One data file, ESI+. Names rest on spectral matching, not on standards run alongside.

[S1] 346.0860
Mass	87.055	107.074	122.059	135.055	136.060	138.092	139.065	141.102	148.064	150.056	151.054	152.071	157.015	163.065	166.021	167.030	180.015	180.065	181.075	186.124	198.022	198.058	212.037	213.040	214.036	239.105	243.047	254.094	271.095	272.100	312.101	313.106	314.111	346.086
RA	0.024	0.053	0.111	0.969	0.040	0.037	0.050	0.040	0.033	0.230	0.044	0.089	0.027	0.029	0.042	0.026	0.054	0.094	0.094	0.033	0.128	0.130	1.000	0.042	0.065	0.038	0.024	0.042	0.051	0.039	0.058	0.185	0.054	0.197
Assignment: Ion C16H16N3O4S+, likely [M+H]+ of C16H15N3O4S; structure open. Class: Benzimidazoles. Eluted at 156 s.
Chance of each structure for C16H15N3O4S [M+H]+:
COc1c(C(=O)O)cnc(CSc2nc3ccc(O)cc3[nH]2)c1C (in silico): 19%
other: 81%
Assigned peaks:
m/z 122.059 C7H8NO+
m/z 135.055 C7H7N2O+
m/z 150.056 C8H8NO2+
m/z 152.071 C8H10NO2+
m/z 180.065 C9H10NO3+
m/z 181.075 C12H9N2+
m/z 198.022 C8H8NO3S+
m/z 198.058 C9H12NO2S+
m/z 212.037 C9H10NO3S+
m/z 312.101 C16H14N3O4+
m/z 346.086 C16H16N3O4S+ (precursor)

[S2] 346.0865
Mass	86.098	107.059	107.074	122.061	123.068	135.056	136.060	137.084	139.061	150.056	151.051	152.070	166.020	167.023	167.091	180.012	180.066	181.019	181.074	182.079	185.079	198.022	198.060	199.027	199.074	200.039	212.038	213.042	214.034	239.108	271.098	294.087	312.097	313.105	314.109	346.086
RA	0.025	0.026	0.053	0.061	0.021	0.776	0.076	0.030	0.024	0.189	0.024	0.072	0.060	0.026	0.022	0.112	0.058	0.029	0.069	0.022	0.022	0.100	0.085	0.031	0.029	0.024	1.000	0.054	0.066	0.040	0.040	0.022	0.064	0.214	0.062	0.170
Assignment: Ion C16H16N3O4S+, likely [M+H]+ of C16H15N3O4S; structure open. Class: Benzimidazoles. Eluted at 157 s.
Chance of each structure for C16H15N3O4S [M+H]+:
COc1c(C(=O)O)cnc(CSc2nc3ccc(O)cc3[nH]2)c1C (in silico): 19%
other: 81%
Assigned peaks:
m/z 122.061 C7H8NO+
m/z 135.056 C7H7N2O+
m/z 150.056 C8H8NO2+
m/z 152.070 C8H10NO2+
m/z 180.012 C8H6NO2S+
m/z 180.066 C9H10NO3+
m/z 198.022 C8H8NO3S+
m/z 198.060 C9H12NO2S+
m/z 212.038 C9H10NO3S+
m/z 214.034 C12H8NOS+
m/z 312.097 C16H14N3O4+
m/z 346.086 C16H16N3O4S+ (precursor)

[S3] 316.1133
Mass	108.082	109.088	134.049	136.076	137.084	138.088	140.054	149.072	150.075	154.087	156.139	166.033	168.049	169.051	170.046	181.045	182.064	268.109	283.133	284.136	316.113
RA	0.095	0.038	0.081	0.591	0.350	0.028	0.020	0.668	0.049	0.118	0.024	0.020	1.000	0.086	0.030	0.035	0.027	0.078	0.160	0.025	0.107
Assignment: Best ion formula, uncertain: C16H18N3O2S+. Eluted at 220 s.
Chance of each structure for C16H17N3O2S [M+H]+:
Omeprazole 4-desmethylthioether, COc1ccc2nc(SCc3[nH]cc(C)c(=O)c3C)[nH]c2c1: 15%
other: 85%
Assigned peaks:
m/z 108.082 C7H10N+
m/z 136.076 C8H10NO+
m/z 149.072 C8H9N2O+
m/z 154.087 C8H12NO2+
m/z 168.049 C8H10NOS+
m/z 316.113 C16H18N3O2S+ (precursor)

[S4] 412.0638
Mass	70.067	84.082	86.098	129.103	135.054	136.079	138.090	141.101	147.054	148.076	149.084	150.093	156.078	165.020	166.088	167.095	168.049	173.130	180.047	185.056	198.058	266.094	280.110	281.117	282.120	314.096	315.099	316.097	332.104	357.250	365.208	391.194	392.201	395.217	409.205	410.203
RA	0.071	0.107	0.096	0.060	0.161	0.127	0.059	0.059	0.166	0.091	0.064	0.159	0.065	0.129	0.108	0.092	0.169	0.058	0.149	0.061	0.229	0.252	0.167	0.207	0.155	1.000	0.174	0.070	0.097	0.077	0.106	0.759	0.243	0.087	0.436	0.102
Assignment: Ion C16H18N3O6S2+, likely [M+H]+ of C16H17N3O6S2; structure open. Eluted at 193 s.
Chance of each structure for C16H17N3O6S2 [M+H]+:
COc1c(C)cnc(CSc2nc3ccc(O)cc3[nH]2)c1COS(=O)(=O)O (in silico): 7%
COc1c(COS(=O)(=O)O)cnc(CSc2nc3ccc(O)cc3[nH]2)c1C (in silico): 4%
other: 89%
Assigned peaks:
m/z 70.067 C4H8N+
m/z 84.082 C5H10N+
m/z 86.098 C5H12N+
m/z 129.103 C6H13N2O+
m/z 135.054 C7H7N2O+
m/z 138.090 C8H12NO+
m/z 141.101 C7H13N2O+
m/z 147.054 C8H7N2O+
m/z 148.076 C9H10NO+
m/z 180.047 C9H10NOS+
m/z 185.056 C7H9N2O4+
m/z 198.058 C9H12NO2S+
m/z 280.110 C13H18N3O2S+
m/z 314.096 C16H16N3O2S+
m/z 332.104 C16H18N3O3S+

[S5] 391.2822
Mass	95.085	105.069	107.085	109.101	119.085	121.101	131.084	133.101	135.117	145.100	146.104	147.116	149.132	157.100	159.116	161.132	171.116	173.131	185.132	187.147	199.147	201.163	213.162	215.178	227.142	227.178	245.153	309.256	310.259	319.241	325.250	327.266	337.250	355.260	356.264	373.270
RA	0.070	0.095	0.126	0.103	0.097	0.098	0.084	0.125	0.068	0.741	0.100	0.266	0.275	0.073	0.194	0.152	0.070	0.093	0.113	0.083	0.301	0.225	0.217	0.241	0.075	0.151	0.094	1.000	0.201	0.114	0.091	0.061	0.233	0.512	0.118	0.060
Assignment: Putatively 12-Ketolithocholic acid (C24H38O4, [M+H]+): CC(CCC(=O)O)C1CCC2C3CCC4CC(O)CCC4(C)C3CC(=O)C12C. Class: Steroids and steroid derivatives. Eluted at 369 s.
Assigned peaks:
m/z 95.085 C7H11+
m/z 105.069 C8H9+
m/z 107.085 C8H11+
m/z 109.101 C8H13+
m/z 119.085 C9H11+
m/z 121.101 C9H13+
m/z 131.084 C10H11+
m/z 133.101 C10H13+
m/z 135.117 C10H15+
m/z 145.100 C11H13+
m/z 147.116 C11H15+
m/z 149.132 C11H17+
m/z 157.100 C12H13+
m/z 159.116 C12H15+
m/z 161.132 C12H17+
m/z 171.116 C13H15+
m/z 173.131 C13H17+
m/z 185.132 C14H17+
m/z 187.147 C14H19+
m/z 199.147 C15H19+
m/z 201.163 C15H21+
m/z 213.162 C16H21+
m/z 215.178 C16H23+
m/z 227.178 C17H23+
m/z 245.153 C16H21O2+
m/z 309.256 C23H33+
m/z 319.241 C24H31+
m/z 327.266 C23H35O+
m/z 337.250 C24H33O+
m/z 355.260 C24H35O2+
m/z 373.270 C24H37O3+

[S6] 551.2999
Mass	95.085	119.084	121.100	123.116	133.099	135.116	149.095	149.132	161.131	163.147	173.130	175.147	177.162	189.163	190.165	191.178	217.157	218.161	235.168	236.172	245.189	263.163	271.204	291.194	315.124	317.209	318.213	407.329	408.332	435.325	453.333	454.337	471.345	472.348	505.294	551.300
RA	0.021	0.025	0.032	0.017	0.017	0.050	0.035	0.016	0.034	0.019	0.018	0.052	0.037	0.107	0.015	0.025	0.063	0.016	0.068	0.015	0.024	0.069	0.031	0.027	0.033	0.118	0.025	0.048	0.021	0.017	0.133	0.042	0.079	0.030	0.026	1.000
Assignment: Ion C30H47O7S+, likely [M+H]+ of C30H46O7S; structure open. Class: Prenol lipids. Eluted at 372 s.
Chance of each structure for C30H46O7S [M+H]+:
CC1(C(=O)O)CCC2(C)CCC3(C)C(=CC(=O)C4C5(C)CCC(OS(=O)(=O)O)C(C)(C)C5CCC43C)C2C1 (in silico): 20%
other: 80%
Assigned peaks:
m/z 95.085 C7H11+
m/z 119.084 C9H11+
m/z 121.100 C9H13+
m/z 123.116 C9H15+
m/z 133.099 C10H13+
m/z 135.116 C10H15+
m/z 149.095 C10H13O+
m/z 149.132 C11H17+
m/z 161.131 C12H17+
m/z 163.147 C12H19+
m/z 173.130 C13H17+
m/z 175.147 C13H19+
m/z 177.162 C13H21+
m/z 189.163 C14H21+
m/z 191.178 C14H23+
m/z 217.157 C15H21O+
m/z 235.168 C15H23O2+
m/z 245.189 C17H25O+
m/z 263.163 C16H23O3+
m/z 271.204 C19H27O+
m/z 291.194 C18H27O3+
m/z 317.209 C20H29O3+
m/z 435.325 C27H47O2S+
m/z 453.333 C30H45O3+
m/z 471.345 C30H47O4+
m/z 505.294 C29H45O5S+
m/z 551.300 C30H47O7S+ (precursor)

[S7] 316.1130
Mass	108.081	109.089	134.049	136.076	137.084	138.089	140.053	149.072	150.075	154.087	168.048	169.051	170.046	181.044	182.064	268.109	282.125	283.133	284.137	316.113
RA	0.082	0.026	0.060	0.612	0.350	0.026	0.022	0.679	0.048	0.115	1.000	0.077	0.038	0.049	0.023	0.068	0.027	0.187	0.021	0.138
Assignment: Best ion formula, uncertain: C16H18N3O2S+. Eluted at 219 s.
Chance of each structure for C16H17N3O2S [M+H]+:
Omeprazole 4-desmethylthioether, COc1ccc2nc(SCc3[nH]cc(C)c(=O)c3C)[nH]c2c1: 15%
other: 85%
Assigned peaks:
m/z 108.081 C7H10N+
m/z 136.076 C8H10NO+
m/z 149.072 C8H9N2O+
m/z 154.087 C8H12NO2+
m/z 168.048 C8H10NOS+
m/z 181.044 C8H9N2OS+
m/z 268.109 C15H14N3O2+
m/z 316.113 C16H18N3O2S+ (precursor)

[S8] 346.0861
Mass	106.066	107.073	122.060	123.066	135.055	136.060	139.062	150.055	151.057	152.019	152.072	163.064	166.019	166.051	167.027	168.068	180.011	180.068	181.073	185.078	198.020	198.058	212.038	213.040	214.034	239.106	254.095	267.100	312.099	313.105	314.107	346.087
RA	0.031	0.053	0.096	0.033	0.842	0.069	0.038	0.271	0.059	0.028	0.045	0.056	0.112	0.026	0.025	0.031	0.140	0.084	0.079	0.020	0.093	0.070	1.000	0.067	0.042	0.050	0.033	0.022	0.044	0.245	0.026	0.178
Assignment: Ion C16H16N3O4S+, likely [M+H]+ of C16H15N3O4S; structure open. Class: Benzimidazoles. Eluted at 159 s.
Chance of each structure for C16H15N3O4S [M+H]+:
COc1c(C(=O)O)cnc(CSc2nc3ccc(O)cc3[nH]2)c1C (in silico): 19%
other: 81%
Assigned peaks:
m/z 122.060 C7H8NO+
m/z 135.055 C7H7N2O+
m/z 150.055 C8H8NO2+
m/z 180.011 C8H6NO2S+
m/z 198.058 C9H12NO2S+
m/z 212.038 C9H10NO3S+
m/z 214.034 C12H8NOS+
m/z 312.099 C16H14N3O4+
m/z 346.087 C16H16N3O4S+ (precursor)

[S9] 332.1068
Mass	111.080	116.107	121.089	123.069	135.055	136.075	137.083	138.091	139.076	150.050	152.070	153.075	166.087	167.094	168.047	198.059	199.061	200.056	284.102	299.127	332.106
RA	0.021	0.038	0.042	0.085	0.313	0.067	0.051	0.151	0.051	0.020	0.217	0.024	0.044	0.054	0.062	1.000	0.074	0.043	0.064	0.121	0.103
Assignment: Ion C16H18N3O3S+, likely [M+H]+ of C16H17N3O3S; structure open. Class: Benzimidazoles. Eluted at 188 s.
Chance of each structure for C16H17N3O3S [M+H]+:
COc1c(CO)cnc(CSc2nc3ccc(O)cc3[nH]2)c1C (in silico): 15%
COc1c(C)cnc(CSc2nc3ccc(O)cc3[nH]2)c1OC: 8%
other: 77%
Assigned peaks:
m/z 135.055 C7H7N2O+
m/z 136.075 C8H10NO+
m/z 138.091 C8H12NO+
m/z 139.076 C8H11O2+
m/z 152.070 C8H10NO2+
m/z 166.087 C9H12NO2+
m/z 168.047 C8H10NOS+
m/z 198.059 C9H12NO2S+
m/z 284.102 C15H14N3O3+
m/z 332.106 C16H18N3O3S+ (precursor)

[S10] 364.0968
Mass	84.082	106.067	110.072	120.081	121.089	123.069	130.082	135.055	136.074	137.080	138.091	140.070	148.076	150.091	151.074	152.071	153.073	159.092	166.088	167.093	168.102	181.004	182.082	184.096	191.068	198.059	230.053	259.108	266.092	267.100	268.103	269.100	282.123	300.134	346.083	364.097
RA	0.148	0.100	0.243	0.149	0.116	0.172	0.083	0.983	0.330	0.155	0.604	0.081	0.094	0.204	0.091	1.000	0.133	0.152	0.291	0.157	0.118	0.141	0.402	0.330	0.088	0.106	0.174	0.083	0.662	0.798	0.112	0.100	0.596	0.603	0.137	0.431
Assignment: Ion C16H18N3O5S+, likely [M+H]+ of C16H17N3O5S; structure open. Class: Benzimidazoles. Eluted at 198 s.
Chance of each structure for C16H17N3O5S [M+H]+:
COc1c(CO)cnc(CS(=O)(=O)c2nc3ccc(O)cc3[nH]2)c1C (in silico): 8%
COc1c(C)cnc(CS(=O)(=O)c2nc3ccc(O)cc3[nH]2)c1CO (in silico): 7%
other: 85%
Assigned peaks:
m/z 84.082 C5H10N+
m/z 110.072 C5H8N3+
m/z 120.081 C8H10N+
m/z 135.055 C7H7N2O+
m/z 136.074 C8H10NO+
m/z 138.091 C8H12NO+
m/z 140.070 C7H10NO2+
m/z 148.076 C9H10NO+
m/z 150.091 C9H12NO+
m/z 152.071 C8H10NO2+
m/z 159.092 C10H11N2+
m/z 168.102 C9H14NO2+
m/z 182.082 C9H12NO3+
m/z 184.096 C9H14NO3+
m/z 198.059 C9H12NO2S+
m/z 230.053 C11H8N3O3+
m/z 259.108 C14H15N2O3+
m/z 282.123 C16H16N3O2+
m/z 300.134 C16H18N3O3+
m/z 346.083 C16H16N3O4S+
m/z 364.097 C16H18N3O5S+ (precursor)

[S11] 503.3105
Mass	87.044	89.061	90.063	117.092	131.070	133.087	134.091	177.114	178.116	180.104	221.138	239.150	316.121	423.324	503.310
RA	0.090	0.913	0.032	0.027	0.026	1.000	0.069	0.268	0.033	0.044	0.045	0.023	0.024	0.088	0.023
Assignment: Level 2: undecaethylene glycol | C22H46O12 | [M+H]+ | C(COCCOCCOCCO)OCCOCCOCCOCCOCCOCCOCCO. Belongs to Organic oxygen compounds / Organooxygen compounds. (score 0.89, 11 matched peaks). Eluted at 224 s.
Assigned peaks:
m/z 87.044 C4H7O2+
m/z 89.061 C4H9O2+
m/z 117.092 C6H13O2+
m/z 131.070 C6H11O3+
m/z 133.087 C6H13O3+
m/z 221.138 C10H21O5+
m/z 239.150 C10H23O6+
m/z 503.310 C22H47O12+ (precursor)

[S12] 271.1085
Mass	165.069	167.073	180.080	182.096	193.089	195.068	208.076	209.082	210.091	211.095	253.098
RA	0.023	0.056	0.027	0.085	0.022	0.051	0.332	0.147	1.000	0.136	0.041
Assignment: Ion C15H15N2O3+, likely [M+H]+ of C15H14N2O3; structure open. Class: Benzazepines. Eluted at 206 s.
Chance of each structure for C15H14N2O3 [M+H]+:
10,11-Dihydro-10,11-dihydroxycarbamazepine, NC(=O)N1c2ccccc2C(O)C(O)c2ccccc21: 11%
other: 89%
Assigned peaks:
m/z 182.096 C13H12N+
m/z 208.076 C14H10NO+
m/z 210.091 C14H12NO+
m/z 253.098 C15H13N2O2+

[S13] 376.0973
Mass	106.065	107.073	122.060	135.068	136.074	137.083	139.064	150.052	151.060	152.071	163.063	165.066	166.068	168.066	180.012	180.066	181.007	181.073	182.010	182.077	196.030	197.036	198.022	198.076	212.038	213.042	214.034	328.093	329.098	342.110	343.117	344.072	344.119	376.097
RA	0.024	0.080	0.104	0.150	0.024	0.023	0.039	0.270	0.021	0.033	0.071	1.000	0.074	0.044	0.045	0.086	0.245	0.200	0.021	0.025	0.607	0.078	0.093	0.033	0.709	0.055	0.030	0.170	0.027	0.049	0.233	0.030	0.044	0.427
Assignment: Ion C17H18N3O5S+, likely [M+H]+ of C17H17N3O5S; structure open. Class: Benzimidazoles. Eluted at 177 s.
Assigned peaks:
m/z 122.060 C7H8NO+
m/z 165.066 C8H9N2O2+
m/z 168.066 C8H10NO3+
m/z 180.012 C8H6NO2S+
m/z 180.066 C9H10NO3+
m/z 181.007 C7H5N2O2S+
m/z 198.022 C8H8NO3S+
m/z 212.038 C9H10NO3S+
m/z 328.093 C16H14N3O5+
m/z 342.110 C17H16N3O5+
m/z 376.097 C17H18N3O5S+ (precursor)

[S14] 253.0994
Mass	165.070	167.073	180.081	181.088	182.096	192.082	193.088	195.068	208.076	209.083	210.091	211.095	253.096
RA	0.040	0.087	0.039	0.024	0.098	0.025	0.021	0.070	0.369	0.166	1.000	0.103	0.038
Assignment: Level 2: 2-Hydroxycarbamazepine | C15H12N2O2 | [M+H]+ | NC(=O)N1c2ccccc2C=Cc2cc(O)ccc21 The isomer 3-Hydroxycarbamazepine (NC(=O)N1c2ccccc2C=Cc2ccc(O)cc21) fits about as well. (Organoheterocyclic compounds > Benzazepines). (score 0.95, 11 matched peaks). Eluted at 203 s.
Assigned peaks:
m/z 165.070 C13H9+
m/z 180.081 C13H10N+
m/z 182.096 C13H12N+
m/z 192.082 C14H10N+
m/z 208.076 C14H10NO+
m/z 210.091 C14H12NO+
m/z 253.096 C15H13N2O2+ (precursor)

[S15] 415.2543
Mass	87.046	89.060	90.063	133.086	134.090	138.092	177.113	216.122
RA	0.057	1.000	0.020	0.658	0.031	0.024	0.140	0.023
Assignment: [M+H]+ of C18H38O10. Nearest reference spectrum Nonaethylene glycol, OCCOCCOCCOCCOCCOCCOCCOCCOCCO; the fit is partial, so an isomer is as likely. (Organooxygen compounds). Eluted at 209 s.
Assigned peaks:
m/z 87.046 C4H7O2+
m/z 89.060 C4H9O2+
m/z 133.086 C6H13O3+
m/z 177.113 C8H17O4+

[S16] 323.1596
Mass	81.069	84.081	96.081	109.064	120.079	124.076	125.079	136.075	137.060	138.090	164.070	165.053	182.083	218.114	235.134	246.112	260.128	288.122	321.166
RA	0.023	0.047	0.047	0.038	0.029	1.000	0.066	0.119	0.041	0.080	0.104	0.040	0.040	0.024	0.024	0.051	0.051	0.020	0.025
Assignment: Composition C16H23N2O5+; not identified further. Eluted at 202 s.
Assigned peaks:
m/z 84.081 C5H10N+
m/z 96.081 C6H10N+
m/z 124.076 C7H10NO+
m/z 136.075 C8H10NO+
m/z 137.060 C8H9O2+
m/z 138.090 C8H12NO+
m/z 164.070 C9H10NO2+
m/z 165.053 C9H9O3+
m/z 246.112 C14H16NO3+
m/z 260.128 C15H18NO3+

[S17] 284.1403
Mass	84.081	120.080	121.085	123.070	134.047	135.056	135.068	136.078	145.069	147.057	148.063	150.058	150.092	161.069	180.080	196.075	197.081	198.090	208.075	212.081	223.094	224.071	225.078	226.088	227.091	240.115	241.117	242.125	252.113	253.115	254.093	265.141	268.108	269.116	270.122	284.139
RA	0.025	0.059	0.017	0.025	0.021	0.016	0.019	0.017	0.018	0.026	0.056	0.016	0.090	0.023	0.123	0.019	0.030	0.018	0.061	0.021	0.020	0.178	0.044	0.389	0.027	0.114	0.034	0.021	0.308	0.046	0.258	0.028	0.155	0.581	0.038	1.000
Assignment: Ion C16H18N3O2+, likely [M+H]+ of C16H17N3O2; structure open. Eluted at 191 s.
Chance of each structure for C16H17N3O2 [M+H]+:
COc1c(C)cnc(Cc2nc3ccc(O)cc3[nH]2)c1C (in silico): 20%
COc1ccc2nc(Cc3[nH]cc(C)c(=O)c3C)[nH]c2c1: 6%
other: 74%
Assigned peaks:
m/z 84.081 C5H10N+
m/z 120.080 C8H10N+
m/z 150.092 C9H12NO+
m/z 180.080 C13H10N+
m/z 208.075 C14H10NO+
m/z 224.071 C14H10NO2+
m/z 226.088 C14H12NO2+
m/z 240.115 C14H14N3O+
m/z 252.113 C15H14N3O+
m/z 254.093 C14H12N3O2+
m/z 268.108 C15H14N3O2+
m/z 284.139 C16H18N3O2+ (precursor)

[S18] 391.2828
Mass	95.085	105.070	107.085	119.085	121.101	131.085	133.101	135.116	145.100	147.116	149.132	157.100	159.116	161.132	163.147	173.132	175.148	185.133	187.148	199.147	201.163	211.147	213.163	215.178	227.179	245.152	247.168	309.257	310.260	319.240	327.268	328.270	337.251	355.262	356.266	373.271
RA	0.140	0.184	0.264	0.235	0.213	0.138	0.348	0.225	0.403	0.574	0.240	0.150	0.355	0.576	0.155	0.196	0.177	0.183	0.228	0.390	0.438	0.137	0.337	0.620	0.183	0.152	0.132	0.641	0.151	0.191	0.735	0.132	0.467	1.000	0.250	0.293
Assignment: Putatively 12-Ketolithocholic acid (C24H38O4, [M+H]+): CC(CCC(=O)O)C1CCC2C3CCC4CC(O)CCC4(C)C3CC(=O)C12C. Compound class: Lipids and lipid-like molecules > Steroids and steroid derivatives. Eluted at 356 s.
Assigned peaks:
m/z 95.085 C7H11+
m/z 105.070 C8H9+
m/z 107.085 C8H11+
m/z 119.085 C9H11+
m/z 121.101 C9H13+
m/z 131.085 C10H11+
m/z 133.101 C10H13+
m/z 135.116 C10H15+
m/z 145.100 C11H13+
m/z 147.116 C11H15+
m/z 149.132 C11H17+
m/z 157.100 C12H13+
m/z 159.116 C12H15+
m/z 161.132 C12H17+
m/z 163.147 C12H19+
m/z 173.132 C13H17+
m/z 175.148 C13H19+
m/z 185.133 C14H17+
m/z 187.148 C14H19+
m/z 199.147 C15H19+
m/z 201.163 C15H21+
m/z 211.147 C16H19+
m/z 213.163 C16H21+
m/z 215.178 C16H23+
m/z 227.179 C17H23+
m/z 245.152 C16H21O2+
m/z 247.168 C16H23O2+
m/z 309.257 C23H33+
m/z 319.240 C24H31+
m/z 327.268 C23H35O+
m/z 337.251 C24H33O+
m/z 355.262 C24H35O2+
m/z 373.271 C24H37O3+

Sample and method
Source: Homo sapiens
Mass spectrometer: maXis
Method: C18 RP-UHPLC, positive ESI, Bruker maXis Impact HD
Material: feces (swab extract)
Extract: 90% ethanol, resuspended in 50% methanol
Data set: feeding study
Keywords: human, fecal, swab wash test
Repository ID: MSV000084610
